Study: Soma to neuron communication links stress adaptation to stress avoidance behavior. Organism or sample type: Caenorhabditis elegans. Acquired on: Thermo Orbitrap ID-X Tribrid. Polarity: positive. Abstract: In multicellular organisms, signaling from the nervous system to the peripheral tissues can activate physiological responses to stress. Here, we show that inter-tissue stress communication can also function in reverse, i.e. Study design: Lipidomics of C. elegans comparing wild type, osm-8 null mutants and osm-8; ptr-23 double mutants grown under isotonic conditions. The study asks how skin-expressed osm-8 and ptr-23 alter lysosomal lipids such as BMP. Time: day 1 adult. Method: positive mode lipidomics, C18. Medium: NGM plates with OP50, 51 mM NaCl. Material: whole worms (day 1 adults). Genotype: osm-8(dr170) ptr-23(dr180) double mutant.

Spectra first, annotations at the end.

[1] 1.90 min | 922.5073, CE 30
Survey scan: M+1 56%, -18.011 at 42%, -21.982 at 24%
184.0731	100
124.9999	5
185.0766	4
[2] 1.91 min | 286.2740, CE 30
268.2631	100	C17H34NO+ (loss of H2O)
230.0937	30
174.0312	21
238.2533	13	C16H32N+ (loss of CH4O2)
151.1469	9	C11H19+
121.1007	6	C9H13+
250.2505	5
80.9823	4
[3] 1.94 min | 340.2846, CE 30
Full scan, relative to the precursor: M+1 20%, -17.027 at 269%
197.1533	100	C12H21O2+
179.1430	97	C12H19O+
127.1118	71	C8H15O+
123.0804	50	C8H11O+
161.1325	44	C12H17+
69.0443	37
[4] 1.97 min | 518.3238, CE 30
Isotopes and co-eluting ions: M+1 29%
184.0732	100	C5H15NO4P+
104.1068	65	C5H14NO+
518.3234	18	C26H49NO7P+ (precursor)
500.3133	8	C26H47NO6P+ (loss of H2O)
86.0962	6	C5H12N+
124.9995	2
[5] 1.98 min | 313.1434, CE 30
91.0541	100	C7H7+
149.0233	51	C8H5O3+
98.9838	7
121.1017	7	C9H13+
183.0635	6
175.2092	6
141.8646	6
56.9713	6
63.0471	5
116.1579	5
[6] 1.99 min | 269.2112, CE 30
109.1013	100	C8H13+
123.1170	98	C9H15+
69.0699	59	C5H9+
111.1169	56	C8H15+
191.1795	46	C14H23+ (loss of C2H6O3)
83.0855	44	C6H11+
95.0852	43	C7H11+
269.2088	42	C16H29O3+ (precursor)
97.1009	38	C7H13+
81.0700	36	C6H9+
165.0913	35
55.0543	32	C4H7+
251.1999	30	C16H27O2+ (loss of H2O)
151.1488	29	C11H19+
121.1014	29	C9H13+
[7] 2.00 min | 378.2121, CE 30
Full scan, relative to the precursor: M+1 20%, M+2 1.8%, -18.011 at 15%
99.0439	100	C5H7O2+
97.0646	88	C6H9O+
57.0334	52	C3H5O+
113.0595	50	C6H9O2+
123.0803	47	C8H11O+
101.0594	43	C5H9O2+
100.1119	40
71.0491	38	C4H7O+
115.0752	38	C6H11O2+
55.0541	35	C4H7+
141.0910	32	C8H13O2+
131.0701	31	C6H11O3+
85.0646	31	C5H9O+
111.0803	30	C7H11O+
59.0491	27	C3H7O+
95.0852	24	C7H11+
142.0988	22
73.0647	20	C4H9O+
109.1009	18	C8H13+
87.0440	17	C4H7O2+
137.0961	17	C9H13O+
69.0699	16	C5H9+
55.0176	16	C3H3O+
88.1120	16
83.0490	13	C5H7O+
121.1010	13	C9H13+
67.0542	13	C5H7+
93.0696	13	C7H9+
95.0490	12	C6H7O+
378.2108	12	C17H32NO8+ (precursor)
83.0856	11	C6H11+
85.0284	11	C4H5O2+
59.0604	11
99.0804	11	C6H11O+
109.0647	10	C7H9O+
157.0863	10	C8H13O3+
[8] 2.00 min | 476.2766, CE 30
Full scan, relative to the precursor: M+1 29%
335.2580	100	C21H35O3+
95.0856	15	C7H11+
93.0698	11	C7H9+
163.1479	9	C12H19+
123.1173	8	C9H15+
121.1010	7	C9H13+
67.0543	7	C5H7+
111.0807	7	C7H11O+
97.0646	6	C6H9O+
243.2096	6	C18H27+
81.0699	6	C6H9+
364.1700	5
101.0521	5
[9] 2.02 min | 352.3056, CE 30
195.1230	100	C8H19O5+
74.0963	99
89.0594	97
133.0858	78
57.0697	59	C4H9+
113.0599	54	C6H9O2+
67.9822	40
[10] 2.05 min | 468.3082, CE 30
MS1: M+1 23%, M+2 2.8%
184.0732	100	C5H15NO4P+
104.1068	68	C5H14NO+
468.3085	23	C22H47NO7P+ (precursor)
450.2976	10	C22H45NO6P+ (loss of H2O)
86.0963	5	C5H12N+
285.2423	4
89.0594	3
401.1225	2
258.1101	2
133.0860	2
[11] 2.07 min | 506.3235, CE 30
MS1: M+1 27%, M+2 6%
184.0731	100	C5H15NO4P+
104.1067	69	C5H14NO+
506.3232	22	C25H49NO7P+ (precursor)
488.3137	9	C25H47NO6P+ (loss of H2O)
86.0964	6	C5H12N+
128.8462	4
323.2596	3
260.9987	3
62.0172	3
[12] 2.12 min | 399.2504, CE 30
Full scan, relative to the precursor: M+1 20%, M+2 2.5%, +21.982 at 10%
199.0725	100	C6H16O5P+
101.0960	73	C6H13O+ (*CCOCCCC)
57.0698	49	C4H9+ (*CCCC)
299.1624	30
83.0854	29	C6H11+
55.0542	18	C4H7+
143.0105	18	C2H8O5P+
59.0490	9	C3H7O+
85.0284	8	C4H5O2+
119.0856	7	C9H11+
98.9847	6	H4O4P+
82.9155	6
59.0306	5
[13] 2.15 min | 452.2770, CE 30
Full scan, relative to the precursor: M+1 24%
311.2575	100	C19H35O3+
83.0853	6	C6H11+
123.1172	5	C9H15+
239.1506	5
101.0596	5	C5H9O2+
109.1014	5	C8H13+
335.6825	4
61.9720	4
228.9119	4
[14] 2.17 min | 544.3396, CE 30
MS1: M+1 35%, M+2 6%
184.0732	100	C5H15NO4P+
104.1068	44	C5H14NO+
544.3389	13	C28H51NO7P+ (precursor)
526.3287	6	C28H49NO6P+ (loss of H2O)
86.0962	6	C5H12N+
[15] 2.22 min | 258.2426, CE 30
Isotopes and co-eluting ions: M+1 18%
62.0599	100	C2H8NO+
258.2426	23	C15H32NO2+ (precursor)
241.2166	21	C15H29O2+ (loss of NH3)
113.0595	12	C6H9O2+
71.0854	8	C5H11+
174.1377	7
240.2677	6
129.0536	6
111.0444	6
[16] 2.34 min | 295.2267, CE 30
123.1169	100	C9H15+
123.0800	62	C8H11O+
109.1007	54	C8H13+
149.1327	53	C11H17+
155.1443	35
177.1290	31
95.0863	31	C7H11+
[17] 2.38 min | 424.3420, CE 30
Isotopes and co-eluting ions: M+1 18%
424.3418	100	C25H46NO4+ (precursor)
85.0283	78	C4H5O2+
60.0809	14	C3H10N+
111.1164	8	C8H15+
83.0857	7	C6H11+
69.0702	7	C5H9+
109.1006	7	C8H13+
370.7944	7
97.1013	6	C7H13+
[18] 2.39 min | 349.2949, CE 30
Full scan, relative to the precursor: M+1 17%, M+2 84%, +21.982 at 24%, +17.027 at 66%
71.0855	100	C5H11+
85.1012	96	C6H13+
57.0697	44	C4H9+
83.0856	44	C6H11+
89.0593	40
109.1013	33	C8H13+

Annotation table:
1 (922.5073): No annotation.
2 (286.2740): C17H36NO2+; most likely C17H35NO2 as [M+H]+. No structure assigned.
3 (340.2846): Ion formula C20H38NO3+; adduct and structure open.
4 (518.3238): Level 3: LPC 18:3 | C26H48NO7P | [M+H]+. Double-bond position and branching are not determined.
5 (313.1434): Benzyl butyl phthalate, CCCCOC(=O)c1ccccc1C(=O)OCc1ccccc1 or a close isomer (C19H20O4, [M+H]+). Class: Benzene and substituted derivatives.
Possible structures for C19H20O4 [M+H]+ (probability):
Benzyl butyl phthalate, CCCCOC(=O)c1ccccc1C(=O)OCc1ccccc1 (0.91)
something else (0.09)
6 (269.2112): Ion formula C16H29O3+; adduct and structure open.
7 (378.2121): Ion formula C17H32NO8+; adduct and structure open.
8 (476.2766): lysophosphatidylethanolamine; LPE 18:3; C23H42NO7P; [M+H]+.
9 (352.3056): Ion formula C18H42NO5+; adduct and structure open. Class: Organooxygen compounds.
10 (468.3082): LPC 14:0, C22H46NO7P, [M+H]+; lysophosphatidylcholine by its class-specific fragments.
11 (506.3235): Level 3: LPC 17:2 | C25H48NO7P | [M+H]+.
12 (399.2504): C18H39O7P, seen as [M+H]+; assigned to Tri(butoxyethyl)phosphate, CCCCOCCOP(=O)(OCCOCCCC)OCCOCCCC. Class: Organic phosphoric acids and derivatives.
Possible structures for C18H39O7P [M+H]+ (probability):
Tri(butoxyethyl)phosphate, CCCCOCCOP(=O)(OCCOCCCC)OCCOCCCC (0.96)
something else (0.04)
13 (452.2770): Level 3: LPE 16:1 | C21H42NO7P | [M+H]+.
14 (544.3396): Level 3: LPC 20:4 | C28H50NO7P | [M+H]+.
15 (258.2426): Fragments are those of a N-acylethanolamine. Mass fits NAE 13:0, C15H31NO2, as [M+H]+.
16 (295.2267): Ion formula C18H31O3+; adduct and structure open.
17 (424.3420): Ion formula C25H46NO4+; adduct and structure open.
18 (349.2949): C19H41O5+; most likely C19H40O5 as [M+H]+. No structure assigned.
